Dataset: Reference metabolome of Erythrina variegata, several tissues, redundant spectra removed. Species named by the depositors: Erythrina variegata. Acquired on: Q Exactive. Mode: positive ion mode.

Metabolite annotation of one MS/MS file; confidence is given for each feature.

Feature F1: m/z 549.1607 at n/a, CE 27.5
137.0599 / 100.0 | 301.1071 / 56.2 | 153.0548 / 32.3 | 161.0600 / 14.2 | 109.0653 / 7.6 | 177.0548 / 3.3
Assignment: Tentative composition C26H29O13+. Confidence 0.89.
Peaks: 301.1071 = C17H17O5+; 161.0600 = C10H9O2+; 153.0548 = C8H9O3+; 137.0599 = C8H9O2+; 109.0653 = C7H9O+

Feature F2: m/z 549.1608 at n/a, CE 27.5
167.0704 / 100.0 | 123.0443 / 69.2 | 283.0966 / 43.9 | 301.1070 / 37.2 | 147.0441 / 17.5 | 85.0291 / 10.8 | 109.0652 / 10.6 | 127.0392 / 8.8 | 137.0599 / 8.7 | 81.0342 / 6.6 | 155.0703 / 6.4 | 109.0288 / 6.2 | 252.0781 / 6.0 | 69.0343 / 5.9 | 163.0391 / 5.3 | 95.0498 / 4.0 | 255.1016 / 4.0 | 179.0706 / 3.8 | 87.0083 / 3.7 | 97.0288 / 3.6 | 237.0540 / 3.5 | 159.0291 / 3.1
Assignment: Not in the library, but it fragments like Maackiain-3-O-glucosyl-6''-O-malonate (O=C(O)CC(=O)OCC1OC(Oc2ccc3c(c2)OCC2c4cc5c(cc4OC32)OCO5)C(O)C(O)C1O) offset by +16.0313 = +CH4. Formula C26H28O13, [M+H]+. The scaffold is a hypothesis.
Peaks: 301.1070 = C17H17O5+; 179.0706 = C10H11O3+; 167.0704 = C9H11O3+; 163.0391 = C9H7O3+; 159.0291 = C6H7O5+; 147.0441 = C9H7O2+; 137.0599 = C8H9O2+; 127.0392 = C6H7O3+; 123.0443 = C7H7O2+; 109.0652 = C7H9O+; 95.0498 = C6H7O+; 85.0291 = C4H5O2+; 81.0342 = C5H5O+; 69.0343 = C4H5O+

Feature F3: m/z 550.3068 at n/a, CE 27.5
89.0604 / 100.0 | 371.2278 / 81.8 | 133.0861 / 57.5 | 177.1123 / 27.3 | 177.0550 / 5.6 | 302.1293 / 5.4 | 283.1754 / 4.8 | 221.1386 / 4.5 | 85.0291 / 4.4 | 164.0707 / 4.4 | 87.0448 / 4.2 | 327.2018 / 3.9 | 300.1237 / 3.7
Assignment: C22H48NO14+; most likely C22H44O14 as [M+NH4]+. No structure assigned. Class: Organooxygen compounds. Confidence 0.97.
Peaks: 371.2278 = C16H35O9+; 283.1754 = C12H27O7+; 221.1386 = C10H21O5+; 177.1123 = C8H17O4+; 177.0550 = C10H9O3+; 164.0707 = C9H10NO2+; 133.0861 = C6H13O3+; 89.0604 = C4H9O2+; 87.0448 = C4H7O2+; 85.0291 = C4H5O2+
Structure candidates for C22H44O14 [M+NH4]+, most likely first: OCCOCCOCCOCCOCCOCCOCCOCCOC1OC(CO)C(O)C(O)C1O (in silico) 0.20; none of these 0.80

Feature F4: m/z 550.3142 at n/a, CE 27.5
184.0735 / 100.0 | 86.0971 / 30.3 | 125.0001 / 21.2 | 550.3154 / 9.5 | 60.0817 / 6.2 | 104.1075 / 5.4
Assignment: Composition C26H49NO9P+; not identified further. Confidence 0.93.
Peaks: 550.3154 = C26H49NO9P+ (precursor); 184.0735 = C5H15NO4P+; 125.0001 = C2H6O4P+; 104.1075 = C5H14NO+; 86.0971 = C5H12N+; 60.0817 = C3H10N+

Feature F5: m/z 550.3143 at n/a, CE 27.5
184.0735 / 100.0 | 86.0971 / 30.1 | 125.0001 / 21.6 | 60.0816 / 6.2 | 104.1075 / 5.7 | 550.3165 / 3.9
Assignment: Composition C26H49NO9P+; not identified further. Confidence 0.93.
Peaks: 550.3165 = C26H49NO9P+ (precursor); 184.0735 = C5H15NO4P+; 125.0001 = C2H6O4P+; 104.1075 = C5H14NO+; 86.0971 = C5H12N+; 60.0816 = C3H10N+

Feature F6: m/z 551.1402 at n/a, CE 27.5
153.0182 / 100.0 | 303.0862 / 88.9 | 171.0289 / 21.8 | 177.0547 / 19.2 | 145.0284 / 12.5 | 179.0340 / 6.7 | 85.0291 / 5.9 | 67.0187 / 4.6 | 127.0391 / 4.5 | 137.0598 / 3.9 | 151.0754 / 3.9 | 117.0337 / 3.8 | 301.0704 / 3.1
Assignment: C25H27O14+; most likely C25H26O14 as [M+H]+. No structure assigned. Confidence 0.97.
Peaks: 303.0862 = C16H15O6+; 179.0340 = C9H7O4+; 177.0547 = C10H9O3+; 171.0289 = C7H7O5+; 153.0182 = C7H5O4+; 145.0284 = C9H5O2+; 127.0391 = C6H7O3+; 85.0291 = C4H5O2+; 67.0187 = C4H3O+
Structure candidates for C25H26O14 [M+H]+, most likely first: COc1ccc(C2CC(=O)c3c(O)cc(OC4OC(COC(=O)CC(=O)O)C(O)C(O)C4O)cc3O2)cc1O (in silico) 0.19; none of these 0.81

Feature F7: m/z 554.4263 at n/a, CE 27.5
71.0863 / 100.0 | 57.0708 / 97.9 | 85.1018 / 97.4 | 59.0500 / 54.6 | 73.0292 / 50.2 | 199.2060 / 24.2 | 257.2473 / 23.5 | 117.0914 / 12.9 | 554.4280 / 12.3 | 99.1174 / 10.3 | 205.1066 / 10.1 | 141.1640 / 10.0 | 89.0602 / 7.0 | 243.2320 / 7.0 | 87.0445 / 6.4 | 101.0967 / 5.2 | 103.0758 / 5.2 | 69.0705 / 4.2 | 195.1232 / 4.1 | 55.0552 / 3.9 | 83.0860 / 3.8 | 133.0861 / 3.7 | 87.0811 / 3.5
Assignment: C28H60NO9+; most likely C28H56O9 as [M+NH4]+. No structure assigned. Confidence 0.90.
Peaks: 554.4280 = C28H60NO9+ (precursor); 257.2473 = C16H33O2+; 243.2320 = C15H31O2+; 205.1066 = C9H17O5+; 199.2060 = C13H27O+; 195.1232 = C8H19O5+; 141.1640 = C10H21+; 117.0914 = C6H13O2+; 103.0758 = C5H11O2+; 101.0967 = C6H13O+; 99.1174 = C7H15+; 89.0602 = C4H9O2+; 87.0445 = C4H7O2+; 85.1018 = C6H13+; 73.0292 = C3H5O2+; 71.0863 = C5H11+; 69.0705 = C5H9+; 59.0500 = C3H7O+; 57.0708 = C4H9+

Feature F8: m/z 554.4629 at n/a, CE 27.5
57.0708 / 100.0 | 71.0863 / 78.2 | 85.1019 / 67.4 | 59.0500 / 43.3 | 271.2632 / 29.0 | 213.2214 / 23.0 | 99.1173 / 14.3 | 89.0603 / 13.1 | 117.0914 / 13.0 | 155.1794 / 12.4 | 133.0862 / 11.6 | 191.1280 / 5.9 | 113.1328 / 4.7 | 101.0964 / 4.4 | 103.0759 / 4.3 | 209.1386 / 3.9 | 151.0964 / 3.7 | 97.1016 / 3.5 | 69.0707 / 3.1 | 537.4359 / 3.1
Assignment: C29H64NO8+; most likely C29H60O8 as [M+NH4]+. No structure assigned. Confidence 0.96.
Peaks: 271.2632 = C17H35O2+; 213.2214 = C14H29O+; 191.1280 = C9H19O4+; 155.1794 = C11H23+; 117.0914 = C6H13O2+; 113.1328 = C8H17+; 103.0759 = C5H11O2+; 101.0964 = C6H13O+; 99.1173 = C7H15+; 85.1019 = C6H13+; 71.0863 = C5H11+; 59.0500 = C3H7O+; 57.0708 = C4H9+
Structure candidates for C29H60O8 [M+NH4]+, most likely first: CCCCCCCCCCCCOCC(C)OCC(C)OCC(C)OCCOCCOCCOCCO 0.24; CCCCCCCCCCCCCOCC(C)OCC(C)OCCOCCOCCOCCOCCO 0.08; CCCCCCCCCCCCCCOCC(C)OCCOCCOCCOCCOCCOCCO 0.06; CCCCCCCCCCCCCCCOCCOCCOCCOCCOCCOCCOCCO 0.06; CCCCCCCCCCCOCC(C)OCC(C)OCC(C)OCC(C)OCCOCCOCCO (in silico) 0.04; none of these 0.52

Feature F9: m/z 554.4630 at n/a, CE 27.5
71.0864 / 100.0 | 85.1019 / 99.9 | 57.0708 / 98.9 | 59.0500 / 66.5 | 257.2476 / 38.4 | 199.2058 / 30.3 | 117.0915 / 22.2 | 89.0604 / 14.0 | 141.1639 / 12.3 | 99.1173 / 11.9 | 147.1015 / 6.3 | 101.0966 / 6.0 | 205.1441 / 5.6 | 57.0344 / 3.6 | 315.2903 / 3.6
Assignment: C29H64NO8+; most likely C29H60O8 as [M+NH4]+. No structure assigned. Confidence 0.98.
Peaks: 257.2476 = C16H33O2+; 205.1441 = C10H21O4+; 199.2058 = C13H27O+; 147.1015 = C7H15O3+; 141.1639 = C10H21+; 117.0915 = C6H13O2+; 101.0966 = C6H13O+; 99.1173 = C7H15+; 85.1019 = C6H13+; 71.0864 = C5H11+; 59.0500 = C3H7O+; 57.0708 = C4H9+
Structure candidates for C29H60O8 [M+NH4]+, most likely first: CCCCCCCCCCOCC(C)OCC(C)OCC(C)OCC(C)OCC(C)OCCOCCO (in silico) 0.22; none of these 0.78

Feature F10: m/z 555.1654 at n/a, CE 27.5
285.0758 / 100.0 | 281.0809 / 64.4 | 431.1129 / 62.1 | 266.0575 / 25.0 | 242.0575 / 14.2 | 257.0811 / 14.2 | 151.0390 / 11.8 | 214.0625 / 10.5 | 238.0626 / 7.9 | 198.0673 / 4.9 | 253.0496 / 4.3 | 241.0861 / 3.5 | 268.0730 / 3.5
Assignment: Best formula C32H26O9 as [M+H]+; not identified further.
Peaks: 431.1129 = C25H19O7+; 285.0758 = C16H13O5+; 281.0809 = C17H13O4+; 266.0575 = C16H10O4+•; 257.0811 = C15H13O4+; 253.0496 = C15H9O4+; 242.0575 = C14H10O4+•; 214.0625 = C13H10O3+•; 151.0390 = C8H7O3+

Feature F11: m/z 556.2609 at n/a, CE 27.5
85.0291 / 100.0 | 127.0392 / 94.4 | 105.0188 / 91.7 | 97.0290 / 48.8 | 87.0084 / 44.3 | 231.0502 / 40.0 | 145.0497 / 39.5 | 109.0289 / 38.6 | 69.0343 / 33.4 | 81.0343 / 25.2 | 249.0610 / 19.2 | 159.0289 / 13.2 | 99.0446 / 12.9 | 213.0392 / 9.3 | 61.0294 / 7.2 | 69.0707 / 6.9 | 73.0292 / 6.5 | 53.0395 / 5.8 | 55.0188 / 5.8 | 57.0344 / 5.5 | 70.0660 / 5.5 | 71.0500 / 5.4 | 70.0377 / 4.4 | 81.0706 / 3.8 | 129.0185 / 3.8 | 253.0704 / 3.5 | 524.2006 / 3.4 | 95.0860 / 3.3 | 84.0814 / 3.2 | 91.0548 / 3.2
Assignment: C23H42NO14+; most likely C23H38O14 as [M+NH4]+. No structure assigned. Confidence 0.99.
Peaks: 249.0610 = C9H13O8+; 231.0502 = C9H11O7+; 213.0392 = C9H9O6+; 159.0289 = C6H7O5+; 145.0497 = C6H9O4+; 127.0392 = C6H7O3+; 109.0289 = C6H5O2+; 105.0188 = C3H5O4+; 99.0446 = C5H7O2+; 97.0290 = C5H5O2+; 87.0084 = C3H3O3+; 85.0291 = C4H5O2+; 81.0343 = C5H5O+; 73.0292 = C3H5O2+; 71.0500 = C4H7O+; 69.0707 = C5H9+; 69.0343 = C4H5O+; 61.0294 = C2H5O2+; 57.0344 = C3H5O+; 55.0188 = C3H3O+; 53.0395 = C4H5+

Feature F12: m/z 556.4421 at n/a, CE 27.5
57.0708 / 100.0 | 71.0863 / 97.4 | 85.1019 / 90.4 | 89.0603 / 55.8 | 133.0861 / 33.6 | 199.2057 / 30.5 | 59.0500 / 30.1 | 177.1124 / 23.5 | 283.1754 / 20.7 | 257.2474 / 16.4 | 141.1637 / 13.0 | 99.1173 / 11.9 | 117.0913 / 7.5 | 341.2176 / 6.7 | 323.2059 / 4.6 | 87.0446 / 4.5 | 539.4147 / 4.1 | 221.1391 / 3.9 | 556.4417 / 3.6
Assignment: C28H62NO9+; most likely C28H58O9 as [M+NH4]+. No structure assigned. Confidence 0.98.
Peaks: 556.4417 = C28H62NO9+ (precursor); 539.4147 = C28H59O9+; 341.2176 = C15H33O8+; 283.1754 = C12H27O7+; 257.2474 = C16H33O2+; 199.2057 = C13H27O+; 177.1124 = C8H17O4+; 141.1637 = C10H21+; 133.0861 = C6H13O3+; 117.0913 = C6H13O2+; 99.1173 = C7H15+; 89.0603 = C4H9O2+; 87.0446 = C4H7O2+; 85.1019 = C6H13+; 71.0863 = C5H11+; 59.0500 = C3H7O+; 57.0708 = C4H9+
Structure candidates for C28H58O9 [M+NH4]+, most likely first: CCCCCCCCCCOCC(C)OCC(C)OCCOCCOCCOCCOCCOCCO 0.43; Octaethylene glycol monododecyl ether, CCCCCCCCCCCCOCCOCCOCCOCCOCCOCCOCCOCCO 0.05; none of these 0.52

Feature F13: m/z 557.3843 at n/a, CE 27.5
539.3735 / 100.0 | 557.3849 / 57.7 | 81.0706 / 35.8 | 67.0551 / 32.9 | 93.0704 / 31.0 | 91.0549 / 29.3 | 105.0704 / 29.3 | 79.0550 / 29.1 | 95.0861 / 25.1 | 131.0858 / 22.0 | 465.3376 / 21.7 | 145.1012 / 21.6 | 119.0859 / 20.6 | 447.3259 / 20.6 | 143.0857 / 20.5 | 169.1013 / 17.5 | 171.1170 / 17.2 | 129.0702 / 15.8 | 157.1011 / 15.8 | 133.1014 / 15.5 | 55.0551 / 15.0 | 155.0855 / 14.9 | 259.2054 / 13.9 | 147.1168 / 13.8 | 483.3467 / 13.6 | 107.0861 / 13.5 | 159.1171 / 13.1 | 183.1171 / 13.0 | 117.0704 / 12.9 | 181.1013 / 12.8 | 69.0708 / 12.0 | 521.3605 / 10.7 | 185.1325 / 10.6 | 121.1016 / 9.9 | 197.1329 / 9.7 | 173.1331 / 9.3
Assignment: Composition C34H53O6+; not identified further. Confidence 1.00.
Peaks: 557.3849 = C34H53O6+ (precursor); 539.3735 = C34H51O5+; 483.3467 = C31H47O4+; 465.3376 = C31H45O3+; 447.3259 = C31H43O2+; 259.2054 = C18H27O+; 197.1329 = C15H17+; 185.1325 = C14H17+; 183.1171 = C14H15+; 181.1013 = C14H13+; 173.1331 = C13H17+; 171.1170 = C13H15+; 169.1013 = C13H13+; 159.1171 = C12H15+; 157.1011 = C12H13+; 155.0855 = C12H11+; 147.1168 = C11H15+; 145.1012 = C11H13+; 143.0857 = C11H11+; 133.1014 = C10H13+; 131.0858 = C10H11+; 129.0702 = C10H9+; 121.1016 = C9H13+; 119.0859 = C9H11+; 117.0704 = C9H9+; 107.0861 = C8H11+; 105.0704 = C8H9+; 95.0861 = C7H11+; 93.0704 = C7H9+; 91.0549 = C7H7+; 81.0706 = C6H9+; 79.0550 = C6H7+; 69.0708 = C5H9+; 67.0551 = C5H7+; 55.0551 = C4H7+

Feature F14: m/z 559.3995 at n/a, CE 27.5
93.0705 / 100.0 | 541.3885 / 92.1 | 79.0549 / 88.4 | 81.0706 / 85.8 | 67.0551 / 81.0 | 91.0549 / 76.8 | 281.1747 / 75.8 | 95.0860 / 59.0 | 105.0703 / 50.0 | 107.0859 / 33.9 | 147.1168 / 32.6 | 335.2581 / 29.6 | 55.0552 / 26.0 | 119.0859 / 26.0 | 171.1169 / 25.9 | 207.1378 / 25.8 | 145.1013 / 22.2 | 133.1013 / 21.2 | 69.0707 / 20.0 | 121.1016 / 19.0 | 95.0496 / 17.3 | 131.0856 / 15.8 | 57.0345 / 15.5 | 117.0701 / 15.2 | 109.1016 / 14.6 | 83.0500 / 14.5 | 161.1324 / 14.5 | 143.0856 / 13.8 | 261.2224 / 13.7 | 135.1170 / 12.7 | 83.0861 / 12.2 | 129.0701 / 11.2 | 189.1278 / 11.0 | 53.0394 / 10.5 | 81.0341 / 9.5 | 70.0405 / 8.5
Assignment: Tentative composition C34H55O6+. Confidence 0.81.
Peaks: 541.3885 = C34H53O5+; 335.2581 = C21H35O3+; 281.1747 = C16H25O4+; 261.2224 = C18H29O+; 207.1378 = C13H19O2+; 189.1278 = C13H17O+; 171.1169 = C13H15+; 161.1324 = C12H17+; 147.1168 = C11H15+; 145.1013 = C11H13+; 143.0856 = C11H11+; 135.1170 = C10H15+; 133.1013 = C10H13+; 131.0856 = C10H11+; 129.0701 = C10H9+; 121.1016 = C9H13+; 119.0859 = C9H11+; 117.0701 = C9H9+; 109.1016 = C8H13+; 107.0859 = C8H11+; 105.0703 = C8H9+; 95.0860 = C7H11+; 95.0496 = C6H7O+; 93.0705 = C7H9+; 91.0549 = C7H7+; 83.0861 = C6H11+; 83.0500 = C5H7O+; 81.0706 = C6H9+; 81.0341 = C5H5O+; 79.0549 = C6H7+; 69.0707 = C5H9+; 67.0551 = C5H7+; 57.0345 = C3H5O+; 55.0552 = C4H7+; 53.0394 = C4H5+

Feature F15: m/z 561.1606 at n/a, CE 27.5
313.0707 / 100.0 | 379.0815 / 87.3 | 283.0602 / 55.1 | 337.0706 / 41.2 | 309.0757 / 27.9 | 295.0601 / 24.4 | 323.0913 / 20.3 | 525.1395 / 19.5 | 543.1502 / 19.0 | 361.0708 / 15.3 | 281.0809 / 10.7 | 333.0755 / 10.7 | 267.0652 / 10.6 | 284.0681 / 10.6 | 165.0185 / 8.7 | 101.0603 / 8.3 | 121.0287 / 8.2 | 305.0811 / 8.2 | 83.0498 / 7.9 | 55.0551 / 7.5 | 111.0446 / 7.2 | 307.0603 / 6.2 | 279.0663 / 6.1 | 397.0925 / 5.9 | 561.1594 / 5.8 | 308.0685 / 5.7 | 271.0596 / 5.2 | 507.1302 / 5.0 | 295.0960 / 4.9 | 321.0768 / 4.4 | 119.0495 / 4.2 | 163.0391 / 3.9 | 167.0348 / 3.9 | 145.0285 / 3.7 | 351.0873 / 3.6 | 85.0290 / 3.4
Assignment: Level 3: related to the [M+H]+ ion of Saponarin, O=c1cc(-c2ccc(O)cc2)oc2cc(OC3OC(CO)C(O)C(O)C3O)c(C3OC(CO)C(O)C(O)C3O)c(O)c12, with -H2O2 (-34.0055 Da). Likely C27H28O13, observed as [M+H]+. Most simply H2O2 fewer, position undetermined. The link is tentative.
Peaks: 561.1594 = C27H29O13+ (precursor); 543.1502 = C27H27O12+; 397.0925 = C21H17O8+; 379.0815 = C21H15O7+; 337.0706 = C19H13O6+; 333.0755 = C20H13O5+; 323.0913 = C19H15O5+; 321.0768 = C19H13O5+; 313.0707 = C17H13O6+; 309.0757 = C18H13O5+; 307.0603 = C18H11O5+; 305.0811 = C19H13O4+; 295.0960 = C18H15O4+; 295.0601 = C17H11O5+; 284.0681 = C16H12O5+•; 283.0602 = C16H11O5+; 281.0809 = C17H13O4+; 279.0663 = C17H11O4+; 271.0596 = C15H11O5+; 267.0652 = C16H11O4+; 167.0348 = C8H7O4+; 165.0185 = C8H5O4+; 163.0391 = C9H7O3+; 145.0285 = C9H5O2+; 121.0287 = C7H5O2+; 119.0495 = C8H7O+; 85.0290 = C4H5O2+

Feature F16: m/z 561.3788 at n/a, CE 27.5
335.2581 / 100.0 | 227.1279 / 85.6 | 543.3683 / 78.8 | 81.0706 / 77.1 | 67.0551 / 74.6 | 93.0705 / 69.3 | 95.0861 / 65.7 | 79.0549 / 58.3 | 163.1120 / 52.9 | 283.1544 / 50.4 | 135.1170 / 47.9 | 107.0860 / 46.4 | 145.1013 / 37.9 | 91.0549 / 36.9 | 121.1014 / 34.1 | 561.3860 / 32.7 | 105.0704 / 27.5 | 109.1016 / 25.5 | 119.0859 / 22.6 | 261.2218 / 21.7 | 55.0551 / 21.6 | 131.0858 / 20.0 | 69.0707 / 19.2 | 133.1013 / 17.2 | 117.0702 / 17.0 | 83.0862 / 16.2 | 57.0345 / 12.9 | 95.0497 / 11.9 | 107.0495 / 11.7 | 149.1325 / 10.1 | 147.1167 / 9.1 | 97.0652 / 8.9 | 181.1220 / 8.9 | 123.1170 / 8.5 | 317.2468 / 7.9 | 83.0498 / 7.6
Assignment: Composition C33H53O7+; not identified further. Confidence 0.96.
Peaks: 543.3683 = C33H51O6+; 335.2581 = C21H35O3+; 317.2468 = C21H33O2+; 283.1544 = C15H23O5+; 261.2218 = C18H29O+; 227.1279 = C12H19O4+; 181.1220 = C11H17O2+; 163.1120 = C11H15O+; 149.1325 = C11H17+; 147.1167 = C11H15+; 145.1013 = C11H13+; 135.1170 = C10H15+; 133.1013 = C10H13+; 131.0858 = C10H11+; 123.1170 = C9H15+; 121.1014 = C9H13+; 119.0859 = C9H11+; 117.0702 = C9H9+; 109.1016 = C8H13+; 107.0860 = C8H11+; 107.0495 = C7H7O+; 105.0704 = C8H9+; 97.0652 = C6H9O+; 95.0861 = C7H11+; 95.0497 = C6H7O+; 93.0705 = C7H9+; 91.0549 = C7H7+; 83.0862 = C6H11+; 83.0498 = C5H7O+; 81.0706 = C6H9+; 79.0549 = C6H7+; 69.0707 = C5H9+; 67.0551 = C5H7+; 57.0345 = C3H5O+; 55.0551 = C4H7+

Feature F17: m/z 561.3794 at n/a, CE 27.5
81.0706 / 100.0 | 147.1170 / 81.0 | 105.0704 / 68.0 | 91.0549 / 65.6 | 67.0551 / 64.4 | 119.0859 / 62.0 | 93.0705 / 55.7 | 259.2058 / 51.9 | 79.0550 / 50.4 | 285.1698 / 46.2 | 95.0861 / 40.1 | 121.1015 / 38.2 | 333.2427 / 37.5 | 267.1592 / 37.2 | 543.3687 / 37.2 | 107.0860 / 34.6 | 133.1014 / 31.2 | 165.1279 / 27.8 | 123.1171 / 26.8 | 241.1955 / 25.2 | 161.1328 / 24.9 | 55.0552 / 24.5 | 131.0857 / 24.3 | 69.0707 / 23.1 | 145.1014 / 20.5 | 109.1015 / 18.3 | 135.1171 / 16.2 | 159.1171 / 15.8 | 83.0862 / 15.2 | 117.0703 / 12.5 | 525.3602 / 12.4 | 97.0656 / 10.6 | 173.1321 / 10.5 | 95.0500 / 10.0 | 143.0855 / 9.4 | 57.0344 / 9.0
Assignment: Composition C33H53O7+; not identified further. Confidence 0.98.
Peaks: 543.3687 = C33H51O6+; 525.3602 = C33H49O5+; 333.2427 = C21H33O3+; 285.1698 = C15H25O5+; 267.1592 = C15H23O4+; 259.2058 = C18H27O+; 241.1955 = C18H25+; 173.1321 = C13H17+; 165.1279 = C11H17O+; 161.1328 = C12H17+; 159.1171 = C12H15+; 147.1170 = C11H15+; 145.1014 = C11H13+; 143.0855 = C11H11+; 135.1171 = C10H15+; 133.1014 = C10H13+; 131.0857 = C10H11+; 123.1171 = C9H15+; 121.1015 = C9H13+; 119.0859 = C9H11+; 117.0703 = C9H9+; 109.1015 = C8H13+; 107.0860 = C8H11+; 105.0704 = C8H9+; 97.0656 = C6H9O+; 95.0861 = C7H11+; 95.0500 = C6H7O+; 93.0705 = C7H9+; 91.0549 = C7H7+; 83.0862 = C6H11+; 81.0706 = C6H9+; 79.0550 = C6H7+; 69.0707 = C5H9+; 67.0551 = C5H7+; 57.0344 = C3H5O+; 55.0552 = C4H7+

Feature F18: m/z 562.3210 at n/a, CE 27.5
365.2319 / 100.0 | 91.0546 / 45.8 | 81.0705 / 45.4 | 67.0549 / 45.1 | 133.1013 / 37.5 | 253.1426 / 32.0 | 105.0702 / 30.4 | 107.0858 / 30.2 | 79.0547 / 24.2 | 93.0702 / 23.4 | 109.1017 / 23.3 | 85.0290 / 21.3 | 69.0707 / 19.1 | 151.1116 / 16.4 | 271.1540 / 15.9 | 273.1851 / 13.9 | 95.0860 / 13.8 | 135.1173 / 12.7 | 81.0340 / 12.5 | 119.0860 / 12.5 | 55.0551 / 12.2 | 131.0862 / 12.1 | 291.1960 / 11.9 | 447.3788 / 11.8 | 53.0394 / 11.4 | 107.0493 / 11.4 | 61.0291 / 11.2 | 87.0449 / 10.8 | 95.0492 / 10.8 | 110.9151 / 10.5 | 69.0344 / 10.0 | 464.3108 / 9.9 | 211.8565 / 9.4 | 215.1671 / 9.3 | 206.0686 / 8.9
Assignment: C27H48NO11+; most likely C27H44O11 as [M+NH4]+. No structure assigned. Confidence 0.96.
Peaks: 365.2319 = C21H33O5+; 291.1960 = C18H27O3+; 273.1851 = C18H25O2+; 271.1540 = C14H23O5+; 151.1116 = C10H15O+; 135.1173 = C10H15+; 133.1013 = C10H13+; 131.0862 = C10H11+; 119.0860 = C9H11+; 109.1017 = C8H13+; 107.0858 = C8H11+; 107.0493 = C7H7O+; 105.0702 = C8H9+; 95.0860 = C7H11+; 95.0492 = C6H7O+; 93.0702 = C7H9+; 91.0546 = C7H7+; 87.0449 = C4H7O2+; 85.0290 = C4H5O2+; 81.0705 = C6H9+; 81.0340 = C5H5O+; 79.0547 = C6H7+; 69.0707 = C5H9+; 69.0344 = C4H5O+; 67.0549 = C5H7+; 61.0291 = C2H5O2+; 55.0551 = C4H7+; 53.0394 = C4H5+
